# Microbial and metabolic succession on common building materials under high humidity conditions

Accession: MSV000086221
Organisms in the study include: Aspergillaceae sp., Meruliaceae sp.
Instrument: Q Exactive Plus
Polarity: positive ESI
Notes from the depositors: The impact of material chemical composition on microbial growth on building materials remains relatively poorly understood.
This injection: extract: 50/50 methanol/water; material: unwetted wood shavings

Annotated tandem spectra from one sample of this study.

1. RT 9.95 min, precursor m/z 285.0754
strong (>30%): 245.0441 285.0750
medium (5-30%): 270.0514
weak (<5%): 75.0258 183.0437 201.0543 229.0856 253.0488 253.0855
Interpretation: C16H13O5+; most likely C16H12O5 as [M+H]+. No structure assigned. Confidence 0.88.
Chance of each structure for C16H12O5 [M+H]+: Glycitein, COc1cc2c(=O)c(-c3ccc(O)cc3)coc2cc1O 0.13 | something else 0.87
Peak formulas, by exact mass: 285.0750: precursor | 270.0514: C15H10O5+• | 253.0488: C15H9O4+ (CH4O lost) | 245.0441: C13H9O5+ (C3H4 lost) | 201.0543: C12H9O3+ (C4H4O2 lost) | 183.0437: C12H7O2+

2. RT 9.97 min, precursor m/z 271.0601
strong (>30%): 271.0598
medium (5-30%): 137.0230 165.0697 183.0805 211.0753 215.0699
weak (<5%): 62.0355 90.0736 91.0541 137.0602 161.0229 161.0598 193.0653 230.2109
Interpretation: Ion formula C15H11O5+; adduct and structure open. Confidence 1.00.
Peak formulas, by exact mass: 271.0598: precursor | 215.0699: C13H11O3+ (C2O2 lost) | 193.0653: C14H9O+ (CH2O4 lost) | 183.0805: C13H11O+ (C2O4 lost) | 165.0697: C13H9+ | 161.0229: C9H5O3+ | 137.0230: C7H5O3+ | 91.0541: C7H7+

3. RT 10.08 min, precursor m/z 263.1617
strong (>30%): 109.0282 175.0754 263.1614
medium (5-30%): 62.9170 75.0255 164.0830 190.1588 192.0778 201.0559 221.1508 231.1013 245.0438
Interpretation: C14H24NaO3+; most likely C14H24O3 as [M+Na]+. No structure assigned. Another ion of the same compound would help confirm this. Confidence 0.90.
Peak formulas, by exact mass: 263.1614: precursor | 221.1508: C12H22NaO2+ (C2H2O lost) | 109.0282: C6H5O2+

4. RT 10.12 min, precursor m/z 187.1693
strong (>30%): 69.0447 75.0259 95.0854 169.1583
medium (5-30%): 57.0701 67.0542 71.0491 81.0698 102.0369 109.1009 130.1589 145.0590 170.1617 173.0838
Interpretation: C11H23O2+; most likely C11H22O2 as [M+H]+. No structure assigned. Confidence 0.97.
Peak formulas, by exact mass: 169.1583: C11H21O+ (H2O lost) | 109.1009: C8H13+ (C3H10O2 lost) | 95.0854: C7H11+ (C4H12O2 lost) | 81.0698: C6H9+ | 71.0491: C4H7O+ | 67.0542: C5H7+ | 57.0701: C4H9+

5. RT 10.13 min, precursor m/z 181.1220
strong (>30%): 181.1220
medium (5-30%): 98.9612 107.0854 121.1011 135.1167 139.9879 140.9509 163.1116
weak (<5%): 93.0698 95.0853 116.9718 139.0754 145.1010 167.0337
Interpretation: C11H17O2+; most likely C11H16O2 as [M+H]+. No structure assigned. Confidence 0.94.
Chance of each structure for C11H16O2 [M+H]+: Dihydroactinidiolide, CC1(C)CCCC2(C)OC(=O)C=C12 0.15 | something else 0.85
Peak formulas, by exact mass: 181.1220: precursor | 163.1116: C11H15O+ (H2O lost) | 145.1010: C11H13+ (2 H2O lost) | 139.0754: C8H11O2+ (C3H6 lost) | 135.1167: C10H15+ (CH2O2 lost) | 121.1011: C9H13+ (C2H4O2 lost) | 107.0854: C8H11+ (C3H6O2 lost) | 95.0853: C7H11+ (C4H6O2 lost) | 93.0698: C7H9+ (C4H8O2 lost)

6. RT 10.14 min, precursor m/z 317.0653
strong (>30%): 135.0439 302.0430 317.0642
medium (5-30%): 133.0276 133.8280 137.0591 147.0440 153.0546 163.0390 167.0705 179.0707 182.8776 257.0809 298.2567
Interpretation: Ion formula C16H13O7+; adduct and structure open. Confidence 0.99.
Peak formulas, by exact mass: 317.0642: precursor | 302.0430: C15H10O7+• | 163.0390: C9H7O3+ | 153.0546: C8H9O3+ | 147.0440: C9H7O2+ | 137.0591: C8H9O2+ | 135.0439: C8H7O2+ | 133.0276: C8H5O2+

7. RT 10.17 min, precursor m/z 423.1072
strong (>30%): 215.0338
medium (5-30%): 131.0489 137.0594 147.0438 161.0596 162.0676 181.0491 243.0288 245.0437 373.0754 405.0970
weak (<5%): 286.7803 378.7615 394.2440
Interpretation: Ion formula C23H19O8+; adduct and structure open. Confidence 1.00.
Peak formulas, by exact mass: 405.0970: C23H17O7+ (H2O lost) | 245.0437: C13H9O5+ | 243.0288: C13H7O5+ | 215.0338: C12H7O4+ | 181.0491: C9H9O4+ | 161.0596: C10H9O2+ | 147.0438: C9H7O2+ | 137.0594: C8H9O2+ | 131.0489: C9H7O+

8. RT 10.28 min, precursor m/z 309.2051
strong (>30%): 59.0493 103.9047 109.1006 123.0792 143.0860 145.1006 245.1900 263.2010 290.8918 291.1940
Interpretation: Best ion formula, uncertain: C18H29O4+. Confidence 0.61.
Peak formulas, by exact mass: 291.1940: C18H27O3+ (H2O lost) | 263.2010: C17H27O2+ (CH2O2 lost) | 245.1900: C17H25O+ (CH2O2 + H2O lost) | 145.1006: C11H13+ | 143.0860: C11H11+ | 109.1006: C8H13+ | 59.0493: C3H7O+

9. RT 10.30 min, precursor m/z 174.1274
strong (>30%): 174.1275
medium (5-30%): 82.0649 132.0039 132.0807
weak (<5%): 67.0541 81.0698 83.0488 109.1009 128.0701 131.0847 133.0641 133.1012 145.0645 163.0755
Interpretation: Ion formula C12H16N+; adduct and structure open. Confidence 0.99.
Peak formulas, by exact mass: 174.1275: precursor | 133.1012: C10H13+ (C2H3N lost) | 132.0807: C9H10N+ (C3H6 lost) | 131.0847: C10H11+ (C2H5N lost) | 109.1009: C8H13+ (C4H3N lost) | 82.0649: C5H8N+ (C7H8 lost) | 81.0698: C6H9+ (C6H7N lost) | 67.0541: C5H7+

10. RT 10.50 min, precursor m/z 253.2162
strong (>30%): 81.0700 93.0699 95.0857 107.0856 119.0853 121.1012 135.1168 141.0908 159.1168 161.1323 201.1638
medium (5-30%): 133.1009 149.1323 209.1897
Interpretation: Ion formula C16H29O2+; adduct and structure open. Confidence 0.96.
Peak formulas, by exact mass: 209.1897: C14H25O+ (C2H4O lost) | 201.1638: C15H21+ (CH8O2 lost) | 149.1323: C11H17+ | 141.0908: C8H13O2+ | 135.1168: C10H15+ | 133.1009: C10H13+ | 121.1012: C9H13+ | 119.0853: C9H11+ | 107.0856: C8H11+ | 95.0857: C7H11+ | 93.0699: C7H9+ | 81.0700: C6H9+

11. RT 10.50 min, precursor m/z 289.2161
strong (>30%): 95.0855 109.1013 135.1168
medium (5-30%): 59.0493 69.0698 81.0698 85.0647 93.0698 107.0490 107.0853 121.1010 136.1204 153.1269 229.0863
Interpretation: Ion formula C19H29O2+; adduct and structure open. Confidence 1.00.
Peak formulas, by exact mass: 153.1269: C10H17O+ | 135.1168: C10H15+ | 121.1010: C9H13+ | 109.1013: C8H13+ | 107.0853: C8H11+ | 107.0490: C7H7O+ | 95.0855: C7H11+ | 93.0698: C7H9+ | 85.0647: C5H9O+ | 81.0698: C6H9+ | 69.0698: C5H9+ | 59.0493: C3H7O+

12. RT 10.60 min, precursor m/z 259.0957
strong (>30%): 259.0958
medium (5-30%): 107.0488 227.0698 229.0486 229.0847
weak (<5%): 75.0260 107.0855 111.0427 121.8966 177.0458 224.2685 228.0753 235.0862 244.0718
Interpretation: Ion formula C15H15O4+; adduct and structure open. Confidence 0.93.
Peak formulas, by exact mass: 259.0958: precursor | 244.0718: C14H12O4+• | 229.0847: C14H13O3+ (CH2O lost) | 229.0486: C13H9O4+ (C2H6 lost) | 227.0698: C14H11O3+ (CH4O lost) | 107.0855: C8H11+ | 107.0488: C7H7O+
